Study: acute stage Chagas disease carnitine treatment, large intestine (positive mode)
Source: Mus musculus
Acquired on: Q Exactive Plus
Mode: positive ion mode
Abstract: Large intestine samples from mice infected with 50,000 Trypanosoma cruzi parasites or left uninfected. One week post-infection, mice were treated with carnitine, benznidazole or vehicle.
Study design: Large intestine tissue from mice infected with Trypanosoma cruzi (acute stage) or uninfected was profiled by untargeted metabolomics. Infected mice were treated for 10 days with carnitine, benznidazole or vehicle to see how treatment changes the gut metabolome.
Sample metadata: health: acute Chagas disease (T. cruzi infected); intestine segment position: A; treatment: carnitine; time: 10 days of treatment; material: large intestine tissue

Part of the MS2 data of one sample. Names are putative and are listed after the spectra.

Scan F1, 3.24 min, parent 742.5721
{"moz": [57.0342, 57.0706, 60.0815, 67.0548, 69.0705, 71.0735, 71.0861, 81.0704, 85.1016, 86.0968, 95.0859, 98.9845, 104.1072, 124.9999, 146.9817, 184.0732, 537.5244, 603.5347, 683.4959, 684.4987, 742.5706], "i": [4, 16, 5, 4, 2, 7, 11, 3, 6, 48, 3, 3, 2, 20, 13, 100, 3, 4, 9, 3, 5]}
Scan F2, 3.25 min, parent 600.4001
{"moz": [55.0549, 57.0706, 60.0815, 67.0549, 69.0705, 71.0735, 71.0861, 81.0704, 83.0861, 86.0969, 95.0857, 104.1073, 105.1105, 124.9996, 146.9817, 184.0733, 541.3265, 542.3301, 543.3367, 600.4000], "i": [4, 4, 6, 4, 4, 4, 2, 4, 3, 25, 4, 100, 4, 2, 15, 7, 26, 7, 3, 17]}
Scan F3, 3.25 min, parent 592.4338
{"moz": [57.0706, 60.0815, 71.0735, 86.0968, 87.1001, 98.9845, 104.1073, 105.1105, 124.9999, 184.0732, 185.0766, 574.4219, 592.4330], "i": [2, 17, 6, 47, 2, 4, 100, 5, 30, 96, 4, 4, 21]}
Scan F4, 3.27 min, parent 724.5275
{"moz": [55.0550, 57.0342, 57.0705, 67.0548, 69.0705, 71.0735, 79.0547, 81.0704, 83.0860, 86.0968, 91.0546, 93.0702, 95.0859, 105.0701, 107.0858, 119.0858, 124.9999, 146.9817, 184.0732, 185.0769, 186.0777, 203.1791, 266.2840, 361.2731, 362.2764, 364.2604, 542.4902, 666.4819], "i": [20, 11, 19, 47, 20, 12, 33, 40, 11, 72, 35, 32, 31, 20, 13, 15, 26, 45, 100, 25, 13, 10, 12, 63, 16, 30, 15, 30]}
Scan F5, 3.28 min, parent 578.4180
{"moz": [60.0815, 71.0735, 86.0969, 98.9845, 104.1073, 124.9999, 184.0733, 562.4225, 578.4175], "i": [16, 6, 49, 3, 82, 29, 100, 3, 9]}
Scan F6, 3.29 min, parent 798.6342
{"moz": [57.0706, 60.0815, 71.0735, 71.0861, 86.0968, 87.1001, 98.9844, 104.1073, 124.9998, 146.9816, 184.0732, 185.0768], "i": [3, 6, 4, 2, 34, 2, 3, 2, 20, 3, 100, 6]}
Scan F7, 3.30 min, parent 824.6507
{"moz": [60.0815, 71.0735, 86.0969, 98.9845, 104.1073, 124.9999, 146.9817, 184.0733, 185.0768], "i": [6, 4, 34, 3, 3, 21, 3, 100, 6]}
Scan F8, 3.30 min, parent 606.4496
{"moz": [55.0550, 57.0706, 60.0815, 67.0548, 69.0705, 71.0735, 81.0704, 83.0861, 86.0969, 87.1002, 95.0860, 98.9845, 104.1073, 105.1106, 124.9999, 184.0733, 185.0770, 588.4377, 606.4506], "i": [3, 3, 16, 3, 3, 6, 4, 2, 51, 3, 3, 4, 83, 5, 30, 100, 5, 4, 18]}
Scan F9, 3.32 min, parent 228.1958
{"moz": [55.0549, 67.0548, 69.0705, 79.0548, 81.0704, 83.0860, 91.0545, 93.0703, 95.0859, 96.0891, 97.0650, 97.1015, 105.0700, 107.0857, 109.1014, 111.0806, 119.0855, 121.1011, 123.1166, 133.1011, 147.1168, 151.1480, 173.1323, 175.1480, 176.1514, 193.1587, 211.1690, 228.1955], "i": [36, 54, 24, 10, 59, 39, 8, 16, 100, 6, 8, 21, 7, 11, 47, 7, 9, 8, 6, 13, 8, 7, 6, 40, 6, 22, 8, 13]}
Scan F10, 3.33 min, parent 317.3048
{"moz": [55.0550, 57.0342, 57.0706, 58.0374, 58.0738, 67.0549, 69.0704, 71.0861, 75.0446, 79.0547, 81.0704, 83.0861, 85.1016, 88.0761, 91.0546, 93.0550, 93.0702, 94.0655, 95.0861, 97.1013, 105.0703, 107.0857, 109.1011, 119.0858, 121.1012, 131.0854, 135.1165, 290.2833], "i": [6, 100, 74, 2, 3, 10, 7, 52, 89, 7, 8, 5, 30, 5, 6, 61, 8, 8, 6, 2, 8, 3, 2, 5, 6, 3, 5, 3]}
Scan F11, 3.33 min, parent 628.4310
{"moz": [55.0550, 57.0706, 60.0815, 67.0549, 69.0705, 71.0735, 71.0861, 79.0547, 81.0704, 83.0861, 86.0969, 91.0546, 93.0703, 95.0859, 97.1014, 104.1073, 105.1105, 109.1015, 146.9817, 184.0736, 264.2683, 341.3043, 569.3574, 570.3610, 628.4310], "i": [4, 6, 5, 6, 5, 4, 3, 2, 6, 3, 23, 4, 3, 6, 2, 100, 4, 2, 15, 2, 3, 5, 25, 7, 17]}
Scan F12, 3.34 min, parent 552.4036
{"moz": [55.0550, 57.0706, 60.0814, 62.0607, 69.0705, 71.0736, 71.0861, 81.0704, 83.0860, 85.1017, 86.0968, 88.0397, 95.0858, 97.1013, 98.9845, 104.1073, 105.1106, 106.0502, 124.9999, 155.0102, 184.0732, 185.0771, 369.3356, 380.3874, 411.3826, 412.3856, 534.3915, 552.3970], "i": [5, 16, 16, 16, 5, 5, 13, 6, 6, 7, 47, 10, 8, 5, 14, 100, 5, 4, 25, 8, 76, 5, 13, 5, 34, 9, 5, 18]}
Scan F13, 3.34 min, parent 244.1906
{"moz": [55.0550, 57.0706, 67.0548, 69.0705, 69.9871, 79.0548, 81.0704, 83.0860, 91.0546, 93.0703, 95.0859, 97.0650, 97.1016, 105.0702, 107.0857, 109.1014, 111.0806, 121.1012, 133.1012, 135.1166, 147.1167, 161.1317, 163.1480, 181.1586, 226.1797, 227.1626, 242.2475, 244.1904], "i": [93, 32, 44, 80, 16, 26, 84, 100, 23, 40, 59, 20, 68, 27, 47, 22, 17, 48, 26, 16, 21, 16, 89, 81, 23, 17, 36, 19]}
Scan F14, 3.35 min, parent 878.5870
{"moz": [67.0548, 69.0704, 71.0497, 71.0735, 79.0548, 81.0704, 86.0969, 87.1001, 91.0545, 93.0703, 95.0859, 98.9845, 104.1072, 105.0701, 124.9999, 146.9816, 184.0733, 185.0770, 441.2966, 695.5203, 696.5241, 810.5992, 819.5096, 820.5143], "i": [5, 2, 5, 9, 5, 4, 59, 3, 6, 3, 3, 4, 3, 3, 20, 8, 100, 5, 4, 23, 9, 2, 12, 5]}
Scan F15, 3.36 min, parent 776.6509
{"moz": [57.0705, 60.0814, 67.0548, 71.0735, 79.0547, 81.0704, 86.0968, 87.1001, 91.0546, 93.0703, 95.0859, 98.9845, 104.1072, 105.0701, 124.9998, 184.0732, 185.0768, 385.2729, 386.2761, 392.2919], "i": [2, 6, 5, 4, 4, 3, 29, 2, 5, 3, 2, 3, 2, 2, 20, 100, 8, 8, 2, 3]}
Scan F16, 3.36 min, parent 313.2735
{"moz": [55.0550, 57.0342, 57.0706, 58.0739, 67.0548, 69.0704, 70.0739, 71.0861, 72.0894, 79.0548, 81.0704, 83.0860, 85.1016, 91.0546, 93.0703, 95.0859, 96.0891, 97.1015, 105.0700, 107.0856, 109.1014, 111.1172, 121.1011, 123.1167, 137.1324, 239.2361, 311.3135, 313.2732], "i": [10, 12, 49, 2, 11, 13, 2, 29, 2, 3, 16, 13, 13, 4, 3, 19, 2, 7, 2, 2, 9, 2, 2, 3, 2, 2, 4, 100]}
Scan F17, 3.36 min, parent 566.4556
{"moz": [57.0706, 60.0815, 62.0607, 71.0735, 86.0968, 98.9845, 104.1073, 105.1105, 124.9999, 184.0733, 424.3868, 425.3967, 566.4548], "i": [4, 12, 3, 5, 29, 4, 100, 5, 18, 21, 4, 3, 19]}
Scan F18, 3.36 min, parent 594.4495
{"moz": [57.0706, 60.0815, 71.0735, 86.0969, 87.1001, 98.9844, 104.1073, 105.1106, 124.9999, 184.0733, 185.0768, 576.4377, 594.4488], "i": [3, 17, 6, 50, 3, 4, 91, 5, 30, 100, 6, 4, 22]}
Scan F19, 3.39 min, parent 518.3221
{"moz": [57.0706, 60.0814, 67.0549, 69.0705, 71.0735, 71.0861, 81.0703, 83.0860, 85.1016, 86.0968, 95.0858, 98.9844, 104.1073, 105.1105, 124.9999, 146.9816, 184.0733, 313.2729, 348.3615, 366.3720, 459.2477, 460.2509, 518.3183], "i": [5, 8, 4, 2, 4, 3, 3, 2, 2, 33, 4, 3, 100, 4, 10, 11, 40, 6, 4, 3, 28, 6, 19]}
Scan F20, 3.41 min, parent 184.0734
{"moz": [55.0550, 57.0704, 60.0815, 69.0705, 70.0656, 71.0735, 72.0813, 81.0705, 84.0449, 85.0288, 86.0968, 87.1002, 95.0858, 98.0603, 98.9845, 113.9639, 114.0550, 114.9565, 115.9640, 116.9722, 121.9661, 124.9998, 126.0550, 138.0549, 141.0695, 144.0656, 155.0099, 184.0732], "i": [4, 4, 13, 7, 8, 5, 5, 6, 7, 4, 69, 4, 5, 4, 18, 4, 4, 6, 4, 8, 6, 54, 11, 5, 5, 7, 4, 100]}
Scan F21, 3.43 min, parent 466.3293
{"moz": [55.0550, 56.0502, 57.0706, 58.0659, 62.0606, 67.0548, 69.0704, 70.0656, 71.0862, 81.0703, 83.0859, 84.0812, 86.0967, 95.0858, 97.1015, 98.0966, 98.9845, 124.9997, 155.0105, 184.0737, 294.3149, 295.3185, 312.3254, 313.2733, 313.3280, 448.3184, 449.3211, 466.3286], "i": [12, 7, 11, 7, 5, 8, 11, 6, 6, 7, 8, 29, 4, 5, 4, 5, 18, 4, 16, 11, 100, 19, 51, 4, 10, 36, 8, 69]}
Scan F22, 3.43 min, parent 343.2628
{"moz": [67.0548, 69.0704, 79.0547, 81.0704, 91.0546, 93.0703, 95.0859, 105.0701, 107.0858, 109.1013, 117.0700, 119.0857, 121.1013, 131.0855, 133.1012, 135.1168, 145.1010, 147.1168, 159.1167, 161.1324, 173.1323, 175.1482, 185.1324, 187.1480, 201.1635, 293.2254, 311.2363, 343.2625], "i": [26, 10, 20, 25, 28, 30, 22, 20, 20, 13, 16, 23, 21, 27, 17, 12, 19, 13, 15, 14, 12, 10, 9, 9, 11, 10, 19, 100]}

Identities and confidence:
F1 (742.5721): Composition C40H82NNaO7P+; not identified further. Likely class: Glycerophospholipids. This ion alone may not settle the call.
Annotated peaks: 742.5706 = C40H82NNaO7P+ precursor | 146.9817 = C2H5NaO4P+ | 86.0968 = C5H12N+ | 85.1016 = C6H13+ | 71.0861 = C5H11+ | 60.0815 = C3H10N+ | 57.0706 = C4H9+ | 57.0342 = C3H5O+
F2 (600.4001): [M+Na]+ of LPC 22:1, C30H60NO7P. (p = 0.94).
Annotated peaks: 600.4000 = C30H60NNaO7P+ precursor | 541.3265 = C27H51NaO7P+ (loss of C3H9N) | 146.9817 = C2H5NaO4P+ | 104.1073 = C5H14NO+ | 95.0857 = C7H11+ | 86.0969 = C5H12N+ | 81.0704 = C6H9+ | 60.0815 = C3H10N+
F3 (592.4338): LPC 23:1, C31H62NO7P, [M+H]+; lysophosphatidylcholine by its class-specific fragments.
Annotated peaks: 592.4330 = C31H63NO7P+ precursor | 184.0732 = C5H15NO4P+ | 124.9999 = C2H6O4P+ | 104.1073 = C5H14NO+ | 98.9845 = H4O4P+ | 86.0968 = C5H12N+ | 60.0815 = C3H10N+
F4 (724.5275): Composition C41H75NO7P+; not identified further.
Annotated peaks: 364.2604 = C18H39NO4P+ | 361.2731 = C23H37O3+ | 266.2840 = C18H36N+ | 203.1791 = C15H23+ | 184.0732 = C5H15NO4P+ | 124.9999 = C2H6O4P+ | 119.0858 = C9H11+ | 107.0858 = C8H11+ | 105.0701 = C8H9+ | 95.0859 = C7H11+ | 93.0702 = C7H9+ | 91.0546 = C7H7+ | 86.0968 = C5H12N+ | 83.0860 = C6H11+ | 81.0704 = C6H9+ | 79.0547 = C6H7+ | 69.0705 = C5H9+ | 67.0548 = C5H7+ | 57.0705 = C4H9+ | 57.0342 = C3H5O+ | 55.0550 = C4H7+
F5 (578.4180): Lipid: LPC 22:1 (C30H60NO7P, [M+H]+).
Annotated peaks: 578.4175 = C30H61NO7P+ precursor | 184.0733 = C5H15NO4P+ | 124.9999 = C2H6O4P+ | 104.1073 = C5H14NO+ | 86.0969 = C5H12N+ | 60.0815 = C3H10N+
F6 (798.6342): [M+H]+ of PC O-38:3, C46H88NO7P. (p = 0.98).
Annotated peaks: 184.0732 = C5H15NO4P+ | 124.9998 = C2H6O4P+ | 86.0968 = C5H12N+ | 60.0815 = C3H10N+
F7 (824.6507): C48H91NO7P+; most likely C48H90NO7P as [M+H]+. No structure assigned. Likely class: Glycerophospholipids.
Annotated peaks: 184.0733 = C5H15NO4P+ | 124.9999 = C2H6O4P+ | 86.0969 = C5H12N+ | 60.0815 = C3H10N+
F8 (606.4496): Lipid: LPC 24:1 (C32H64NO7P, [M+H]+). Double-bond position and branching are not determined.
Annotated peaks: 606.4506 = C32H65NO7P+ precursor | 184.0733 = C5H15NO4P+ | 124.9999 = C2H6O4P+ | 104.1073 = C5H14NO+ | 86.0969 = C5H12N+ | 60.0815 = C3H10N+
F9 (228.1958): Composition C13H26NO2+; not identified further.
Annotated peaks: 228.1955 = C13H26NO2+ precursor | 211.1690 = C13H23O2+ (loss of NH3) | 193.1587 = C13H21O+ (loss of H2O + NH3) | 175.1480 = C13H19+ (loss of 2 H2O + NH3) | 151.1480 = C11H19+ (loss of C2H7NO2) | 147.1168 = C11H15+ (loss of C2H11NO2) | 133.1011 = C10H13+ (loss of C3H13NO2) | 123.1166 = C9H15+ | 121.1011 = C9H13+ | 119.0855 = C9H11+ | 111.0806 = C7H11O+ | 109.1014 = C8H13+ | 107.0857 = C8H11+ | 105.0700 = C8H9+ | 97.1015 = C7H13+ | 97.0650 = C6H9O+ | 95.0859 = C7H11+ | 93.0703 = C7H9+ | 91.0545 = C7H7+ | 83.0860 = C6H11+ | 81.0704 = C6H9+ | 79.0548 = C6H7+ | 69.0705 = C5H9+ | 67.0548 = C5H7+ | 55.0549 = C4H7+
F10 (317.3048): C19H40O3, [M+H]+: MG O-16:0 or an isomer (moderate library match). The spectrum gives chain length, not branching or attachment site.
Annotated peaks: 97.1013 = C7H13+ | 93.0550 = C3H9O3+ | 85.1016 = C6H13+ | 75.0446 = C3H7O2+ | 71.0861 = C5H11+ | 69.0704 = C5H9+ | 57.0706 = C4H9+ | 57.0342 = C3H5O+
F11 (628.4310): [M+Na]+ of LPC 24:1, C32H64NO7P.
Annotated peaks: 628.4310 = C32H64NNaO7P+ precursor | 569.3574 = C29H55NaO7P+ (loss of C3H9N) | 341.3043 = C21H41O3+ | 146.9817 = C2H5NaO4P+ | 104.1073 = C5H14NO+ | 95.0859 = C7H11+ | 86.0969 = C5H12N+ | 81.0704 = C6H9+ | 69.0705 = C5H9+ | 67.0549 = C5H7+ | 60.0815 = C3H10N+ | 57.0706 = C4H9+ | 55.0550 = C4H7+
F12 (552.4036): Composition C28H59NO7P+; not identified further. Likely class: Glycerophospholipids.
Annotated peaks: 534.3915 = C28H57NO6P+ (loss of H2O) | 411.3826 = C26H51O3+ | 369.3356 = C23H45O3+ | 184.0732 = C5H15NO4P+ | 155.0102 = C3H8O5P+ | 124.9999 = C2H6O4P+ | 106.0502 = C3H8NO3+ | 104.1073 = C5H14NO+ | 98.9845 = H4O4P+ | 97.1013 = C7H13+ | 95.0858 = C7H11+ | 88.0397 = C3H6NO2+ | 86.0968 = C5H12N+ | 85.1017 = C6H13+ | 83.0860 = C6H11+ | 81.0704 = C6H9+ | 71.0861 = C5H11+ | 69.0705 = C5H9+ | 62.0607 = C2H8NO+ | 60.0814 = C3H10N+ | 57.0706 = C4H9+ | 55.0550 = C4H7+
F13 (244.1906): Level 3: related to the [M+H]+ ion of Brassylic acid, O=C(O)CCCCCCCCCCCC(=O)O, with +HN -O (-0.9840 Da). Likely C13H25NO3, observed as [M+H]+. Probably O replaced by NH (such as acid to amide); the site is not known. The scaffold is a hypothesis.
Annotated peaks: 244.1904 = C13H26NO3+ precursor | 226.1797 = C13H24NO2+ (loss of H2O) | 181.1586 = C12H21O+ (loss of CH5NO2) | 163.1480 = C12H19+ (loss of CH7NO3) | 147.1167 = C11H15+ (loss of C2H11NO3) | 135.1166 = C10H15+ | 121.1012 = C9H13+ | 111.0806 = C7H11O+ | 109.1014 = C8H13+ | 107.0857 = C8H11+ | 105.0702 = C8H9+ | 97.1016 = C7H13+ | 97.0650 = C6H9O+ | 95.0859 = C7H11+ | 93.0703 = C7H9+ | 91.0546 = C7H7+ | 83.0860 = C6H11+ | 81.0704 = C6H9+ | 79.0548 = C6H7+ | 69.0705 = C5H9+ | 67.0548 = C5H7+ | 57.0706 = C4H9+ | 55.0550 = C4H7+
F14 (878.5870): Composition C47H86NNaO10P+; not identified further. This ion alone may not settle the call. (p = 0.90).
Annotated peaks: 146.9816 = C2H5NaO4P+ | 91.0545 = C7H7+ | 86.0969 = C5H12N+ | 81.0704 = C6H9+ | 79.0548 = C6H7+ | 71.0497 = C4H7O+ | 67.0548 = C5H7+
F15 (776.6509): Level 3: PC O-36:0 | C44H90NO7P | [M+H]+. Sum composition; the individual chains are not resolved.
Annotated peaks: 184.0732 = C5H15NO4P+ | 124.9998 = C2H6O4P+ | 91.0546 = C7H7+ | 86.0968 = C5H12N+ | 79.0547 = C6H7+ | 67.0548 = C5H7+ | 60.0814 = C3H10N+
F16 (313.2735): Composition C19H37O3+; not identified further. Possibly formed in the source. (p = 1.00).
Annotated peaks: 313.2732 = C19H37O3+ precursor | 123.1167 = C9H15+ | 111.1172 = C8H15+ | 109.1014 = C8H13+ | 97.1015 = C7H13+ | 95.0859 = C7H11+ | 93.0703 = C7H9+ | 91.0546 = C7H7+ | 85.1016 = C6H13+ | 83.0860 = C6H11+ | 81.0704 = C6H9+ | 79.0548 = C6H7+ | 71.0861 = C5H11+ | 69.0704 = C5H9+ | 67.0548 = C5H7+ | 57.0706 = C4H9+ | 57.0342 = C3H5O+ | 55.0550 = C4H7+
F17 (566.4556): C30H65NO6P+; most likely C30H64NO6P as [M+H]+. No structure assigned.
Annotated peaks: 566.4548 = C30H65NO6P+ precursor | 184.0733 = C5H15NO4P+ | 124.9999 = C2H6O4P+ | 104.1073 = C5H14NO+ | 98.9845 = H4O4P+ | 86.0968 = C5H12N+ | 60.0815 = C3H10N+
F18 (594.4495): LPC 23:0, C31H64NO7P, [M+H]+; lysophosphatidylcholine by its class-specific fragments. Branching and the place of the chain on the backbone are not determined.
Annotated peaks: 594.4488 = C31H65NO7P+ precursor | 576.4377 = C31H63NO6P+ (loss of H2O) | 184.0733 = C5H15NO4P+ | 124.9999 = C2H6O4P+ | 104.1073 = C5H14NO+ | 98.9844 = H4O4P+ | 86.0969 = C5H12N+ | 60.0815 = C3H10N+
F19 (518.3221): Tentative: LPC 16:0 (C24H50NO7P, [M+Na]+). Branching and the place of the chain on the backbone are not determined.
Annotated peaks: 518.3183 = C24H50NNaO7P+ precursor | 459.2477 = C21H41NaO7P+ (loss of C3H9N) | 313.2729 = C19H37O3+ | 146.9816 = C2H5NaO4P+ | 104.1073 = C5H14NO+ | 95.0858 = C7H11+ | 86.0968 = C5H12N+ | 85.1016 = C6H13+ | 83.0860 = C6H11+ | 81.0703 = C6H9+ | 71.0861 = C5H11+ | 69.0705 = C5H9+ | 67.0549 = C5H7+ | 60.0814 = C3H10N+ | 57.0706 = C4H9+
F20 (184.0734): Composition C5H15NO4P+; not identified further. Possibly formed in the source.
Annotated peaks: 184.0732 = C5H15NO4P+ precursor | 124.9998 = C2H6O4P+ (loss of C3H9N) | 98.9845 = H4O4P+ (loss of C5H11N) | 98.0603 = C5H8NO+ (loss of H7O3P) | 86.0968 = C5H12N+ (loss of H3PO4) | 84.0449 = C4H6NO+ | 72.0813 = C4H10N+ | 70.0656 = C4H8N+ | 69.0705 = C5H9+ | 60.0815 = C3H10N+ | 57.0704 = C4H9+ | 55.0550 = C4H7+
F21 (466.3293): C23H49NO6P+; most likely C23H48NO6P as [M+H]+. No structure assigned. Likely class: Glycerophospholipids. (p = 0.95).
Annotated peaks: 466.3286 = C23H49NO6P+ precursor | 448.3184 = C23H47NO5P+ (loss of H2O) | 313.2733 = C19H37O3+ | 312.3254 = C20H42NO+ | 294.3149 = C20H40N+ | 184.0737 = C5H15NO4P+ | 155.0105 = C3H8O5P+ | 124.9997 = C2H6O4P+ | 98.9845 = H4O4P+ | 98.0966 = C6H12N+ | 97.1015 = C7H13+ | 95.0858 = C7H11+ | 86.0967 = C5H12N+ | 84.0812 = C5H10N+ | 83.0859 = C6H11+ | 81.0703 = C6H9+ | 71.0862 = C5H11+ | 70.0656 = C4H8N+ | 69.0704 = C5H9+ | 67.0548 = C5H7+ | 62.0606 = C2H8NO+ | 58.0659 = C3H8N+ | 57.0706 = C4H9+ | 56.0502 = C3H6N+ | 55.0550 = C4H7+
F22 (343.2628): Composition C23H35O2+; not identified further. (p = 1.00).
Annotated peaks: 343.2625 = C23H35O2+ precursor | 311.2363 = C22H31O+ (loss of CH4O) | 201.1635 = C15H21+ | 187.1480 = C14H19+ | 185.1324 = C14H17+ | 175.1482 = C13H19+ | 173.1323 = C13H17+ | 161.1324 = C12H17+ | 159.1167 = C12H15+ | 147.1168 = C11H15+ | 145.1010 = C11H13+ | 135.1168 = C10H15+ | 133.1012 = C10H13+ | 131.0855 = C10H11+ | 121.1013 = C9H13+ | 119.0857 = C9H11+ | 117.0700 = C9H9+ | 109.1013 = C8H13+ | 107.0858 = C8H11+ | 105.0701 = C8H9+ | 95.0859 = C7H11+ | 93.0703 = C7H9+ | 91.0546 = C7H7+ | 81.0704 = C6H9+ | 79.0547 = C6H7+ | 69.0704 = C5H9+ | 67.0548 = C5H7+
